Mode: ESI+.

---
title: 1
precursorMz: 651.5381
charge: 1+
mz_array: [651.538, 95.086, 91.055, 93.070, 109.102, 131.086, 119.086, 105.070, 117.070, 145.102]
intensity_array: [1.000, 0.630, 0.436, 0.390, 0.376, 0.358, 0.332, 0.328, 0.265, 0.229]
assignment: ["precursor", "C7H11+", "C7H7+", "C7H9+", "C8H13+", "C10H11+", "C9H11+", "C8H9+", "C9H9+", "C11H13+"]
Annotation: Ion C43H71O4+, likely [M+H-H2O]+ of C43H72O5; structure open. Class: Glycerolipids. Elutes at 16.9 min.

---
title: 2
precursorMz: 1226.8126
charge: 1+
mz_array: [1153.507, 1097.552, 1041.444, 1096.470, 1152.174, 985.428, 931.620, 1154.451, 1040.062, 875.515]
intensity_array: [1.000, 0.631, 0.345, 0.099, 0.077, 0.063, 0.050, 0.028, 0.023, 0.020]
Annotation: Not annotated. Elutes at 16.9 min.

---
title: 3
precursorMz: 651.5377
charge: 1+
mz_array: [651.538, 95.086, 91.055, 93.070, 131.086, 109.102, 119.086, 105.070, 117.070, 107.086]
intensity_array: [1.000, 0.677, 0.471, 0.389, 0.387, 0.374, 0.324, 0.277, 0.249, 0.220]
assignment: ["precursor", "C7H11+", "C7H7+", "C7H9+", "C10H11+", "C8H13+", "C9H11+", "C8H9+", "C9H9+", "C8H11+"]
Annotation: Ion C43H71O4+, likely [M+H-H2O]+ of C43H72O5; structure open. Class: Glycerolipids. Elutes at 16.8 min.

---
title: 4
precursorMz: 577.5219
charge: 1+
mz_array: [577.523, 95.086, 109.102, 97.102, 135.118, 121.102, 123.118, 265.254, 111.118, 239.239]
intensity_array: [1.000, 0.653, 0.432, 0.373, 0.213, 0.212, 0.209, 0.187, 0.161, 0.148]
assignment: ["precursor", "C7H11+", "C8H13+", "C7H13+", "C10H15+", "C9H13+", "C9H15+", "C18H33O+", "C8H15+", "C16H31O+"]
Annotation: Ion formula C37H69O4+; adduct and structure open. Class: Glycerolipids. Elutes at 17.1 min.

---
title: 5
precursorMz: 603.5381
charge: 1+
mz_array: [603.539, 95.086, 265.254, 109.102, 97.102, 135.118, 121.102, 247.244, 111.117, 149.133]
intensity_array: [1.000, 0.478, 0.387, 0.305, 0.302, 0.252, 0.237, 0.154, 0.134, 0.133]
assignment: ["precursor", "C7H11+", "C18H33O+", "C8H13+", "C7H13+", "C10H15+", "C9H13+", "C18H31+", "C8H15+", "C11H17+"]
Annotation: Ion C39H71O4+, likely [M+H-H2O]+ of C39H72O5; structure open. Class: Glycerolipids. Elutes at 16.9 min.

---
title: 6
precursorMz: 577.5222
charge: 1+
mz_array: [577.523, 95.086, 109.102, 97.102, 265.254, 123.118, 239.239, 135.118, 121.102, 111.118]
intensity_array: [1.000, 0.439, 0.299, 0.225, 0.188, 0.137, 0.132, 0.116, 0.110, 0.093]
assignment: ["precursor", "C7H11+", "C8H13+", "C7H13+", "C18H33O+", "C9H15+", "C16H31O+", "C10H15+", "C9H13+", "C8H15+"]
Annotation: Ion formula C37H69O4+; adduct and structure open. Class: Glycerolipids. Elutes at 16.7 min.

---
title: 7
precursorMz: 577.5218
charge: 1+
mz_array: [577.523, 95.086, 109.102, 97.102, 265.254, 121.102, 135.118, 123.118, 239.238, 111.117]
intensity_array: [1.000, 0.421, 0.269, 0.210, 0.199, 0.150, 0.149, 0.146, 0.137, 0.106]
assignment: ["precursor", "C7H11+", "C8H13+", "C7H13+", "C18H33O+", "C9H13+", "C10H15+", "C9H15+", "C16H31O+", "C8H15+"]
Annotation: Ion formula C37H69O4+; adduct and structure open. Elutes at 17.0 min.

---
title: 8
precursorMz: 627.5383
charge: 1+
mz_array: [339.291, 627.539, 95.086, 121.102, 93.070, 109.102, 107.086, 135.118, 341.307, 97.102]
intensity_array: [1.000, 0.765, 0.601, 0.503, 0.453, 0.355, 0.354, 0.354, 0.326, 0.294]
assignment: ["C21H39O3+", "precursor", "C7H11+", "C9H13+", "C7H9+", "C8H13+", "C8H11+", "C10H15+", "C21H41O3+", "C7H13+"]
Annotation: Ion C41H71O4+, likely [M+H-H2O]+ of C41H72O5; structure open. Elutes at 17.0 min.

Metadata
Source: Homo sapiens
Mass spectrometer: LTQ Orbitrap Velos
Time: 48 h
Material: cells
Strain: HEK293T
Data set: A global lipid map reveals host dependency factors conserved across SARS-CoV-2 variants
